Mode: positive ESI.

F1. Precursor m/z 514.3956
**> 20 %** 89.060 [C4H9O2+], 133.086 [C6H13O3+]
**5–20 %** 71.085 [C5H11+], 85.101 [C6H13+], 117.091 [C6H13O2+], 177.112 [C8H17O4+], 371.230
**≤ 5 %** 73.065 [C4H9O+], 87.044 [C4H7O2+], 171.174, 215.202, 497.371 [C25H53O9+ (loss of NH3)]
What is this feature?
C25H56NO9+; most likely C25H52O9 as [M+NH4]+. No structure assigned. Class: Organooxygen compounds. Estimated probability 0.94. Elutes at 9.8 min.
Candidates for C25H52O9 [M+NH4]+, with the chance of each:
- CCCCCCCCCOCCOCCOCCOCCOCCOCCOCCOCCO 0.46
- CC(C)CCCCCCOCCOCCOCCOCCOCCOCCOCCOCCO (in silico) 0.03
- something else 0.51

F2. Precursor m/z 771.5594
**> 20 %** 201.123 [C9H17N2O3+], 361.245 [C16H33N4O5+], 411.322
**5–20 %** 154.086 [C8H12NO2+], 161.128 [C7H17N2O2+], 165.102 [C9H13N2O+], 183.113 [C9H15N2O2+], 401.240 [C18H33N4O6+], 611.437 [C32H59N4O7+ (loss of C7H16N2O2)]
**≤ 5 %** 100.039, 102.091 [C5H12NO+], 243.134 [C11H19N2O4+], 283.129, 312.290 [C19H38NO2+]
What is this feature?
C39H75N6O9+; most likely C39H74N6O9 as [M+H]+. No structure assigned. Class: Fatty Acyls. Estimated probability 0.98. Elutes at 9.9 min.

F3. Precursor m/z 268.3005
**> 20 %** 58.065 [C3H8N+], 268.301 [C18H38N+ (precursor)]
**5–20 %** 55.054 [C4H7+], 57.070 [C4H9+], 69.070 [C5H9+ (loss of C13H29N)], 70.065 [C4H8N+ (loss of C14H30)], 83.085 [C6H11+ (loss of C12H27N)]
**≤ 5 %** 67.054, 81.070 [C6H9+ (loss of C12H29N)], 84.081
Best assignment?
The ion is C18H38N+. Estimated probability 0.91. Elutes at 9.8 min.

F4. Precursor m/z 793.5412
**> 20 %** 365.216, 793.540 [C39H74N6NaO9+ (precursor)]
**5–20 %** 565.333, 651.432
**≤ 5 %** 89.059, 165.100, 223.105 [C9H16N2NaO3+], 265.115, 323.206, 336.191, 337.196, 350.205, 351.214, 351.298, 382.218, 383.225, 423.222, 451.316, 465.233 [C20H34N4NaO7+], 549.338, 551.415, 566.337, 633.421, 776.538
Annotation?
C39H74N6NaO9+; most likely C39H74N6O9 as [M+Na]+. No structure assigned. Class: Fatty Acyls. Another ion of the same compound would help confirm this. Estimated probability 0.91. Elutes at 9.9 min.

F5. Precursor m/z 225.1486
**> 20 %** 55.054 [C4H7+ (loss of C9H14O3)], 57.070 [C4H9+ (loss of C9H12O3)], 67.054 [C5H7+ (loss of C8H14O3)], 69.070 [C5H9+ (loss of C8H12O3)], 71.049 [C4H7O+ (loss of C9H14O2)], 79.054 [C6H7+ (loss of C7H14O3)], 81.070 [C6H9+ (loss of C7H12O3)], 83.049 [C5H7O+ (loss of C8H14O2)], 93.070 [C7H9+ (loss of C6H12O3)], 95.086 [C7H11+ (loss of C6H10O3)], 97.065 [C6H9O+ (loss of C7H12O2)], 99.044 [C5H7O2+ (loss of C8H14O)], 109.101 [C8H13+ (loss of C5H8O3)]
**5–20 %** 53.039 [C4H5+ (loss of C9H16O3)], 55.018 [C3H3O+ (loss of C10H18O2)], 57.033 [C3H5O+ (loss of C10H16O2)], 83.085 [C6H11+ (loss of C7H10O3)], 91.054 [C7H7+ (loss of C6H14O3)], 95.049 [C6H7O+ (loss of C7H14O2)], 105.070 [C8H9+ (loss of C5H12O3)], 107.086 [C8H11+ (loss of C5H10O3)], 111.080 [C7H11O+ (loss of C6H10O2)], 119.086 [C9H11+ (loss of C4H10O3)], 127.039, 133.101 [C10H13+ (loss of C3H8O3)], 181.159
**≤ 5 %** 121.101 [C9H13+ (loss of C4H8O3)], 141.055
Best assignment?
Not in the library, but it fragments like Jasmonic acid (CCC=CCC1C(=O)CCC1CC(=O)O) offset by +14.0157 = +CH2. So [M+H]+ of C13H20O3. The scaffold is a hypothesis. Elutes at 9.7 min.

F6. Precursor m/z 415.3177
**> 20 %** 84.081 [C5H10N+], 102.091 [C5H12NO+], 201.124 [C9H17N2O3+], 219.134 [C9H19N2O4+ (loss of C13H24O)]
**5–20 %** 100.039 [C4H6NO2+], 119.118 [C5H15N2O+], 154.086 [C8H12NO2+], 165.103 [C9H13N2O+]
**≤ 5 %** 137.107, 138.091, 183.113
What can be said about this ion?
Ion formula probably C22H43N2O5+. Estimated probability 0.73. Elutes at 9.9 min.

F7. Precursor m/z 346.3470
**> 20 %** 91.054 [C7H7+], 254.285 [C17H36N+ (loss of C7H8)], 346.347 [C24H44N+ (precursor)]
**≤ 5 %** 178.159 [C12H20N+ (loss of C12H24)], 220.206
Best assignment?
C24H44N+; most likely C24H44N as [M]+. No structure assigned. Class: Benzene and substituted derivatives. Estimated probability 0.93. Elutes at 9.9 min.
Candidates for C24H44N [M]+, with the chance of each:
- benzyl-dimethyl-pentadecylazanium, CCCCCCCCCCCCCCC[N+](C)(C)Cc1ccccc1 0.45
- benzyl-bis(2-ethylhexyl)-methylazanium, CCCCC(CC)C[N+](C)(Cc1ccccc1)CC(CC)CCCC 0.03
- something else 0.52

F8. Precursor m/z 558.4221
**> 20 %** 89.059 [C4H9O2+], 133.086 [C6H13O3+], 201.124
**5–20 %** 84.081, 85.101 [C6H13+], 87.044 [C4H7O2+], 117.091 [C6H13O2+], 177.112 [C8H17O4+], 202.127, 398.311
**≤ 5 %** 73.065, 215.201 [C13H27O2+], 221.139, 259.227, 397.308, 415.258, 541.396 [C27H57O10+ (loss of NH3)]
What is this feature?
The ion is C27H60NO10+. Class: Organooxygen compounds. Estimated probability 1.00. Elutes at 9.8 min.

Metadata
Organism: Streptomyces coelicolor
MS platform: Orbitrap ID-X
Method: Orbitrap ID-X LC-MS/MS
Extract: butanol
Title: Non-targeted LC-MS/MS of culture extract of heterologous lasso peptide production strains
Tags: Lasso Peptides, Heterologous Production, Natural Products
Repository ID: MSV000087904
